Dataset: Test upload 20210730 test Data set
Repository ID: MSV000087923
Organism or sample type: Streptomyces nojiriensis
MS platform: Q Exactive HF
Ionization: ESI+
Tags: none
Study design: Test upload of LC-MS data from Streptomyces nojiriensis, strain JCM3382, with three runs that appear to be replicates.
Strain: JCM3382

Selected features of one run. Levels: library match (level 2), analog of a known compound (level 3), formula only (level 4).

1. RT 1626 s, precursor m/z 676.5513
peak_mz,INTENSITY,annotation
91.0547,100.0,C7H7+
403.2838,52.7,
523.4719,43.5,C33H63O4+
95.0860,38.4,C7H11+
81.0705,34.3,C6H9+
97.1016,31.6,C7H13+
431.3153,29.8,C27H43O4+
83.0861,27.7,C6H11+
109.1015,26.4,C8H13+
57.0708,23.2,C4H9+
111.1171,22.9,C8H15+
123.1170,21.7,C9H15+
71.0863,21.1,C5H11+
69.0706,20.2,C5H9+
524.4755,17.7,
85.1017,15.7,C6H13+
137.1324,15.0,C10H17+
404.2869,14.3,
432.3196,8.9,
67.0550,8.5,C5H7+
417.2999,7.3,C26H41O4+
92.0579,5.4,
125.1324,5.1,C9H17+
55.0551,4.8,C4H7+
151.1481,3.7,
211.2059,3.3,
193.1956,3.3,
98.1051,3.0,
221.2269,2.7,
110.1047,2.6,
96.0892,2.6,
285.2429,2.4,
82.0739,2.4,
418.3048,2.0,
Which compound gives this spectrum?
Ion C41H74NO6+, likely [M+NH4]+ of C41H70O6; structure open. Class: Glycerolipids.

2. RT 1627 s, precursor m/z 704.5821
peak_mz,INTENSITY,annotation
91.0547,100.0,C7H7+
431.3152,58.8,
95.0860,48.1,C7H11+
81.0705,37.2,C6H9+
109.1015,35.6,C8H13+
551.5031,33.1,C35H67O4+
83.0861,33.0,C6H11+
57.0708,30.5,C4H9+
97.1016,26.8,C7H13+
71.0863,22.1,C5H11+
69.0706,20.7,C5H9+
432.3183,20.3,
123.1171,18.5,C9H15+
495.2659,15.7,
417.3001,14.2,C26H41O4+
85.1017,13.6,C6H13+
552.5072,13.3,
137.1326,12.6,C10H17+
111.1171,11.6,C8H15+
67.0550,9.4,C5H7+
411.3618,8.7,
92.0580,7.9,
125.1326,7.5,C9H17+
445.3303,7.4,
151.1482,7.3,C11H19+
55.0551,5.4,C4H7+
551.3243,5.2,
89.0603,4.8,
239.2375,4.2,C16H31O+
96.0893,4.0,
418.3036,3.9,
110.1048,3.5,
165.1642,3.4,
496.2678,3.3,
221.2265,3.2,
553.5117,3.1,
What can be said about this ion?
Ion C43H78NO6+, likely [M+NH4]+ of C43H74O6; structure open. Class: Glycerolipids.
Ranked candidates for C43H74O6 [M+NH4]+: CCCCCCCCCCCCCCCC(=O)OCC(COC(=O)CCCCCCCCCCCCCCC)OC(=O)Cc1ccccc1, p=0.29 | CCCCCCCCCCCCCCCC(=O)OCC(COC(=O)Cc1ccccc1)OC(=O)CCCCCCCCCCCCCCC (in silico), p=0.09 | something else, p=0.62

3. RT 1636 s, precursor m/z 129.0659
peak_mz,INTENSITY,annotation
59.0612,100.0,C2H7N2+ (loss of C3H2O2)
88.0762,97.0,
60.0452,72.9,C2H6NO+ (loss of C3H3NO)
83.0609,39.2,C4H7N2+ (loss of CH2O2)
87.0558,6.5,C3H7N2O+ (loss of C2H2O)
74.0971,5.1,
89.0795,5.0,
57.0707,4.3,C4H9+ (loss of CN2O2)
101.0712,4.1,C4H9N2O+ (loss of CO)
70.0659,2.4,
84.0643,2.3,
Annotation?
The ion is C5H9N2O2+.

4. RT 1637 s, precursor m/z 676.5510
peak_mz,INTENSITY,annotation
91.0547,100.0,C7H7+
403.2835,54.2,
523.4720,39.7,C33H63O4+
95.0860,36.8,C7H11+
81.0704,34.2,C6H9+
97.1016,31.9,C7H13+
431.3150,30.3,
83.0861,26.4,C6H11+
109.1014,26.4,C8H13+
57.0707,26.2,C4H9+
123.1170,25.1,C9H15+
71.0863,23.4,C5H11+
111.1171,20.1,C8H15+
524.4751,18.2,
69.0706,17.7,C5H9+
85.1017,16.3,C6H13+
137.1324,15.6,C10H17+
404.2871,14.0,
67.0550,10.4,C5H7+
432.3188,9.2,
92.0581,7.7,
55.0550,4.7,C4H7+
417.3004,4.6,C26H41O4+
151.1484,3.8,
125.1327,3.8,
285.2433,3.7,
193.1952,3.1,
165.1643,2.8,
98.1050,2.6,
110.1049,2.5,
221.2272,2.4,
96.0892,2.4,
525.4825,2.1,
124.1205,2.0,
Identity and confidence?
Ion C41H74NO6+, likely [M+NH4]+ of C41H70O6; structure open. Class: Glycerolipids.

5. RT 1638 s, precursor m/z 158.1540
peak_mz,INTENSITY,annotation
158.1539,100.0,C9H20NO+ (precursor)
58.0660,10.4,C3H8N+
102.0915,8.6,C5H12NO+ (loss of C4H8)
90.9768,4.1,
57.0705,3.3,C4H9+
59.0501,2.3,C3H7O+ (loss of C6H13N)
58.0682,1.7,
Best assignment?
Ion C9H20NO+, likely [M+H]+ of C9H19NO; structure open.
Ranked candidates for C9H19NO [M+H]+: 2,2,6,6-Tetramethyl-4-piperidinol, CC1(C)CC(O)CC(C)(C)N1, p=0.23 | something else, p=0.77

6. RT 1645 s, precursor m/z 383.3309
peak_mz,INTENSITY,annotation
383.3304,100.0,C27H43O+ (precursor)
81.0704,17.2,C6H9+
322.2475,6.6,
340.2581,5.7,
308.8987,5.6,
336.8946,4.8,
107.0494,3.4,C7H7O+
107.9672,3.2,
80.9485,3.2,
95.0859,3.0,C7H11+
247.2421,2.9,C18H31+
64.9781,2.9,
157.1002,2.4,
57.0706,2.3,C4H9+
109.1012,2.1,C8H13+
59.0611,2.0,
258.8639,1.9,
97.1013,1.9,C7H13+
123.1168,1.9,C9H15+
365.3208,1.8,C27H41+ (loss of H2O)
163.1478,1.8,C12H19+
135.1168,1.8,C10H15+
343.1331,1.6,
83.0863,1.5,C6H11+
276.8741,1.5,
121.1010,1.5,C9H13+
71.0860,1.5,C5H11+
159.1161,1.3,
326.9112,1.3,
337.8965,1.3,
107.0862,1.2,C8H11+
127.0565,1.2,
309.9031,1.2,
149.1321,1.1,C11H17+
159.0250,1.0,
68.0844,1.0,
Identity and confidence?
The ion is C27H43O+. Class: Steroids and steroid derivatives.

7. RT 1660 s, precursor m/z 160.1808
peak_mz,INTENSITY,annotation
72.0815,100.0,C4H10N+ (loss of C4H12N2)
160.1808,17.6,C8H22N3+ (precursor)
117.9597,17.1,
126.1278,15.6,
138.0341,14.5,
84.9603,6.7,
89.1078,5.4,C4H13N2+ (loss of C4H9N)
73.0848,4.6,
135.9700,4.1,
143.1543,3.9,
76.9336,3.6,
128.0191,2.8,
125.0025,2.3,
119.9571,2.3,
158.1538,2.1,
Best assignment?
The ion is C8H22N3+. Class: Organonitrogen compounds.

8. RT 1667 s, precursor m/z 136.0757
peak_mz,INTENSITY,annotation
136.0756,100.0,C8H10NO+ (precursor)
81.0704,20.1,C6H9+ (loss of C2HNO)
95.0859,14.0,
95.0495,12.8,C6H7O+ (loss of C2H3N)
71.0298,10.5,
94.0656,9.9,C6H8N+ (loss of C2H2O)
108.0810,7.9,C7H10N+ (loss of CO)
80.0349,7.8,
93.0577,6.8,C6H7N+•
91.0014,3.9,
100.0062,3.4,
91.0547,2.5,C7H7+ (loss of CH3NO)
79.0548,1.9,C6H7+ (loss of C2H3NO)
106.0654,1.8,C7H8N+ (loss of CH2O)
72.0285,1.7,
92.0000,1.5,
81.0336,1.4,C5H5O+ (loss of C3H5N)
67.0548,1.3,C5H7+ (loss of C3H3NO)
109.0651,1.1,C7H9O+ (loss of HCN)
109.0844,1.1,
126.9720,1.1,
93.0700,1.1,C7H9+ (loss of HNCO)
107.0857,1.1,
57.0705,1.1,
83.0381,1.0,
69.0705,1.0,C5H9+ (loss of C3HNO)
82.0737,1.0,
109.1013,0.9,
92.9993,0.9,
96.0891,0.9,
94.0455,0.8,
121.9660,0.8,
121.9574,0.8,
109.0113,0.8,
111.9684,0.7,
96.0524,0.7,
What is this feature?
The ion is C8H10NO+.

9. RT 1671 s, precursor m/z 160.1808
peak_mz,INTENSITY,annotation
72.0815,100.0,C4H10N+ (loss of C4H12N2)
160.1807,19.9,C8H22N3+ (precursor)
138.0340,18.9,
126.1277,17.3,
89.1078,5.5,C4H13N2+ (loss of C4H9N)
73.0848,4.6,
117.9598,3.8,
143.1542,3.5,
128.9509,3.3,
Best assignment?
The ion is C8H22N3+. Class: Organonitrogen compounds.

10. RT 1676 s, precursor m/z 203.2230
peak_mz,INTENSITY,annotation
129.1386,100.0,C7H17N2+ (*CCCCNCCCN)
112.1123,61.5,
203.2229,10.0,C10H27N4+ (precursor)
130.1422,7.8,
84.0813,5.1,C5H10N+
121.9581,4.3,
113.1158,3.9,
58.0660,3.4,C3H8N+
72.0815,3.1,C4H10N+
113.9638,2.2,
Best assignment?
[M+H]+ of Spermine (C10H26N4); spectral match. NCCCNCCCCNCCCN. Belongs to Organic nitrogen compounds > Organonitrogen compounds.

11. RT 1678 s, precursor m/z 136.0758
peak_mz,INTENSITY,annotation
136.0756,100.0,C8H10NO+ (precursor)
81.0705,17.8,C6H9+ (loss of C2HNO)
95.0496,12.6,C6H7O+ (loss of C2H3N)
95.0859,12.5,
108.0811,8.5,C7H10N+ (loss of CO)
94.0656,8.0,C6H8N+ (loss of C2H2O)
93.0577,6.6,C6H7N+•
71.0298,4.0,
80.0349,3.7,
91.0546,2.8,C7H7+ (loss of CH3NO)
91.0012,1.8,
67.0549,1.5,C5H7+ (loss of C3H3NO)
100.0063,1.5,
79.0546,1.4,C6H7+ (loss of C2H3NO)
106.0655,1.3,C7H8N+ (loss of CH2O)
82.0738,1.1,
109.1013,1.1,
57.0705,1.0,
93.0703,1.0,C7H9+ (loss of HNCO)
96.0531,0.9,
109.0651,0.9,C7H9O+ (loss of HCN)
96.0891,0.9,
107.0855,0.9,
81.0337,0.9,C5H5O+ (loss of C3H5N)
69.0706,0.7,C5H9+ (loss of C3HNO)
72.0288,0.6,
91.9996,0.6,
83.0384,0.6,
121.9568,0.6,
110.0601,0.5,
109.0844,0.5,
Annotation?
The ion is C8H10NO+.

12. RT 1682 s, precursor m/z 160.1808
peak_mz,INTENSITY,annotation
72.0815,100.0,C4H10N+ (loss of C4H12N2)
138.0341,25.1,
160.1807,18.9,C8H22N3+ (precursor)
126.1277,17.2,
128.9509,5.9,
89.1079,5.5,C4H13N2+ (loss of C4H9N)
73.0848,4.9,
143.1543,4.3,C8H19N2+ (loss of NH3)
135.9454,3.0,
55.9353,2.8,
117.9596,2.7,
146.9613,2.5,
127.1312,2.2,
Identity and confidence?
The ion is C8H22N3+. Class: Organonitrogen compounds.
